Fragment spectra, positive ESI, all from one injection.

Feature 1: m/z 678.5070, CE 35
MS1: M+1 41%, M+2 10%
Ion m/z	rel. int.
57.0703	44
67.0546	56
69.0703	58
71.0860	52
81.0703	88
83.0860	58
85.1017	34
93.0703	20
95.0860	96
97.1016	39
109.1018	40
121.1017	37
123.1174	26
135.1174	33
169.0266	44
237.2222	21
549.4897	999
Fragments: 549.4897 C35H65O4+, 95.0860 C7H11+, 81.0703 C6H9+. Ion formula C36H73NO8P+; adduct and structure open. Retention 0.9 min.

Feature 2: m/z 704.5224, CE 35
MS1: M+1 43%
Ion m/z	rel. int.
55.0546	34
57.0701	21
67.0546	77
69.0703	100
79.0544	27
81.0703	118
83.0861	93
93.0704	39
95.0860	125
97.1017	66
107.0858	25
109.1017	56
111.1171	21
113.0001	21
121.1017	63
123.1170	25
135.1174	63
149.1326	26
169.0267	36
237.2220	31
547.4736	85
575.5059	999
Peaks explained: 575.5059 C37H67O4+, 95.0860 C7H11+. Ion formula C38H75NO8P+; adduct and structure open. Retention 0.9 min.

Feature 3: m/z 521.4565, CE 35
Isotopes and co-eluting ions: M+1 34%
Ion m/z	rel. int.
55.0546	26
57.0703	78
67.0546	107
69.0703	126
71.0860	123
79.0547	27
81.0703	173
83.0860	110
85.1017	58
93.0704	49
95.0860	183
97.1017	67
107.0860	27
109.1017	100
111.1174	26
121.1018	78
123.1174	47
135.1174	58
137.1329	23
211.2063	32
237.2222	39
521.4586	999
Fragment formulas: 95.0860 C7H11+, 81.0703 C6H9+. C33H61O4+; most likely C33H62O5 as [M+H-H2O]+. No structure assigned. Retention 1.0 min.

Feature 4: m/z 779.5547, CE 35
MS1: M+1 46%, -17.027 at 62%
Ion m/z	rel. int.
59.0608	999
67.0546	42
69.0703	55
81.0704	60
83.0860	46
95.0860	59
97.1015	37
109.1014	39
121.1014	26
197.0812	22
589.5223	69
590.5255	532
Ion formula C40H80N2O10P+; adduct and structure open. Another ion of the same compound would help confirm this. Retention 1.0 min.

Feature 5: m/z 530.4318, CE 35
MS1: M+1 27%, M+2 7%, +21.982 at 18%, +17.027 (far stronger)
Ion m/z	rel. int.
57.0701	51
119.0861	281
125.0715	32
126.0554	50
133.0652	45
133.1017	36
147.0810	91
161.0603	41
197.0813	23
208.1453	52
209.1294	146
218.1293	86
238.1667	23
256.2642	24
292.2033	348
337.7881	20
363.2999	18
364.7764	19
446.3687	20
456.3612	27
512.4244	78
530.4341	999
Peaks explained: 292.2033 C16H26N3O2+, 209.1294 C11H17N2O2+, 119.0861 C9H11+. Formula only (level 4): ion C32H56N3O3+; adduct uncertain. Retention 1.1 min.

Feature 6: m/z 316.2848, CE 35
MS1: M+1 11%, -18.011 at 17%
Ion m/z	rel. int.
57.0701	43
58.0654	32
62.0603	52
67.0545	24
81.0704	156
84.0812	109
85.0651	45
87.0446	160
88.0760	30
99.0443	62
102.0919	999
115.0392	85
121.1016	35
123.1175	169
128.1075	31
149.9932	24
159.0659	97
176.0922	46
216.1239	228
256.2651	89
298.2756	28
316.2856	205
Main product ions: 123.1175 C9H15+, 102.0919 C5H12NO+, 87.0446 C4H7O2+, 81.0704 C6H9+. Tentative composition C18H38NO3+. Retention 1.2 min.

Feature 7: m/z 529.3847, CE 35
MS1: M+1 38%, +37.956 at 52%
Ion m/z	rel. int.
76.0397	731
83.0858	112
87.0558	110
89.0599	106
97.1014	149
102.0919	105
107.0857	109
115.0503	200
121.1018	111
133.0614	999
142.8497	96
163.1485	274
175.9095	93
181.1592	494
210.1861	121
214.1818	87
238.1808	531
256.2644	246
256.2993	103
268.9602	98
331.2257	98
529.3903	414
Fragments: 256.2644 C16H34NO+, 238.1808 C14H24NO2+, 181.1592 C12H21O+, 163.1485 C12H19+, 133.0614 C4H9N2O3+, 76.0397 C2H6NO2+. C28H53N2O7+; most likely C28H52N2O7 as [M+H]+. No structure assigned. Retention 1.3 min.

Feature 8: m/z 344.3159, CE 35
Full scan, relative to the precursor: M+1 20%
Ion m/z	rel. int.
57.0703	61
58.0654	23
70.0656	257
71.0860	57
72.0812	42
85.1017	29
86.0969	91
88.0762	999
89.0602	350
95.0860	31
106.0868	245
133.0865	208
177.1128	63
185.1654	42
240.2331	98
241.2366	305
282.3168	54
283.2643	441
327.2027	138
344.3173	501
Fragments: 283.2643 C18H35O2+, 240.2331 C15H30NO+, 106.0868 C4H12NO2+, 88.0762 C4H10NO+, 86.0969 C5H12N+, 70.0656 C4H8N+. C20H42NO3+; most likely C20H41NO3 as [M+H]+. No structure assigned. Retention 1.3 min.
Candidates for C20H41NO3 [M+H]+, with the chance of each: N,N-bis(2-hydroxyethyl)hexadecanamide, CCCCCCCCCCCCCCCC(=O)N(CCO)CCO: 0.21; 2-(2-hydroxyethylamino)ethyl hexadecanoate, CCCCCCCCCCCCCCCC(=O)OCCNCCO (in silico): 0.04; something else: 0.75

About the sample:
Organism: Vibrio cholerae
Acquired on: Thermo Fusion Orbitrap
Study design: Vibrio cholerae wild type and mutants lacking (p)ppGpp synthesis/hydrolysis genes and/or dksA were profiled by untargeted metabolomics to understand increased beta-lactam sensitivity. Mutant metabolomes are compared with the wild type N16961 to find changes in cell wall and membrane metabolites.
Strain: N16961 background
Material: bacterial cells
Method: hilic pos
Sample: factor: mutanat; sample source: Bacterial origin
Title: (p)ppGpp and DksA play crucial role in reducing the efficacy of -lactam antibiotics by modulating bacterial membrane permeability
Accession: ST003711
